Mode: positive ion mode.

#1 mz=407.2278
tall, above 50% of base peak: m/z 111.1167 [C8H15+] 136.9726 [C3H5O2S2+]
medium, 15-50%: m/z 164.9676 [C4H5O3S2+] 182.9779 [C4H7O4S2+]
short, below 15%: m/z 95.0852 [C7H11+] 97.1009 108.9780 [C2H5OS2+] 109.1011 [C8H13+] 123.1168 [C9H15+] 151.1475
Annotation: Likely formula C20H38O4S2 ([M+H]+, ion C20H39O4S2+). Retention 29.6 min.
Candidates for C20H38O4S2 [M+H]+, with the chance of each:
- CCCCC(CC)COC(=O)CSSCC(=O)OCC(CC)CCCC 0.26
- CC(C)CCCCCOC(=O)CSSCC(=O)OCCCCCC(C)C 0.12
- octyl 2-[(2-octoxy-2-oxoethyl)disulfanyl]acetate, CCCCCCCCOC(=O)CSSCC(=O)OCCCCCCCC 0.06
- not listed 0.56

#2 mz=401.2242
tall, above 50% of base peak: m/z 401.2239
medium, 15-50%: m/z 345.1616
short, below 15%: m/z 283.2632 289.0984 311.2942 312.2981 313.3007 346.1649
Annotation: Unknown. Retention 29.4 min.

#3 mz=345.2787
tall, above 50% of base peak: m/z 345.2788 [C23H37O2+ precursor]
medium, 15-50%: m/z 201.1276 [C14H17O+]
short, below 15%: m/z 149.0597 [C9H9O2+] 173.0963 [C12H13O+] 177.0913 219.1382 [C14H19O2+] 289.0987
Annotation: The ion is C23H37O2+. Retention 29.4 min.

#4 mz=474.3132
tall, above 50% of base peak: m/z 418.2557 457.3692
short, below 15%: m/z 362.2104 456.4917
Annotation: Not annotated. Retention 29.6 min.

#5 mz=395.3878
tall, above 50% of base peak: m/z 97.1010 [C7H13+] 109.1011 [C8H13+] 111.1167 [C8H15+] 123.1169 [C9H15+] 151.1482 [C11H19+]
medium, 15-50%: m/z 95.0853 [C7H11+] 125.1325 [C9H17+] 137.1325 [C10H17+] 165.1638 [C12H21+] 191.1797 [C14H23+]
Annotation: Likely formula C26H50O2 ([M+H]+, ion C26H51O2+). Retention 29.1 min.

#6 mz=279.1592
tall, above 50% of base peak: m/z 149.0236 [C8H5O3+]
short, below 15%: m/z 123.1154 145.9258 163.1473 [C12H19+] 227.1572
Annotation: Likely formula C16H22O4 ([M+H]+, ion C16H23O4+). Class: Benzene and substituted derivatives. Retention 30.0 min.
Candidates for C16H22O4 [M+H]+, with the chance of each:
- Dibutyl phthalate, CCCCOC(=O)c1ccccc1C(=O)OCCCC 0.30
- Diisobutyl phthalate, CC(C)COC(=O)c1ccccc1C(=O)OCC(C)C 0.05
- Octyl hydrogen phthalate, CCCCCCCCOC(=O)c1ccccc1C(=O)O 0.05
- not listed 0.60

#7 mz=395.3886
tall, above 50% of base peak: m/z 97.1009 [C7H13+] 109.1011 [C8H13+] 111.1167 [C8H15+] 123.1169 [C9H15+] 151.1481 [C11H19+]
medium, 15-50%: m/z 95.0853 [C7H11+] 125.1324 [C9H17+] 137.1326 [C10H17+] 149.1325 [C11H17+] 191.1796 [C14H23+]
Annotation: Likely formula C26H50O2 ([M+H]+, ion C26H51O2+). Retention 30.2 min.

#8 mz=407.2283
tall, above 50% of base peak: m/z 136.9726 [C3H5O2S2+]
medium, 15-50%: m/z 111.1167 [C8H15+]
short, below 15%: m/z 95.0851 [C7H11+] 106.9620 [C2H3OS2+] 108.9772 [C2H5OS2+] 109.1014 [C8H13+] 123.1169 [C9H15+] 164.9679 [C4H5O3S2+] 182.9783 [C4H7O4S2+] 351.2450
Annotation: Likely formula C20H38O4S2 ([M+H]+, ion C20H39O4S2+). Retention 30.9 min.
Candidates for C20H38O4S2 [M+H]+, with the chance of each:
- CCCCC(CC)COC(=O)CSSCC(=O)OCC(CC)CCCC 0.26
- CC(C)CCCCCOC(=O)CSSCC(=O)OCCCCCC(C)C 0.12
- octyl 2-[(2-octoxy-2-oxoethyl)disulfanyl]acetate, CCCCCCCCOC(=O)CSSCC(=O)OCCCCCCCC 0.06
- not listed 0.56

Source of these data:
Organism: Homo sapiens
Acquired on: LTQ Orbitrap Velos
Material: primary lung fibroblasts
Treatment: icMERS-CoV infection
Method: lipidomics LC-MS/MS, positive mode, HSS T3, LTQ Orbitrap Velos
Time: 0 h
Title: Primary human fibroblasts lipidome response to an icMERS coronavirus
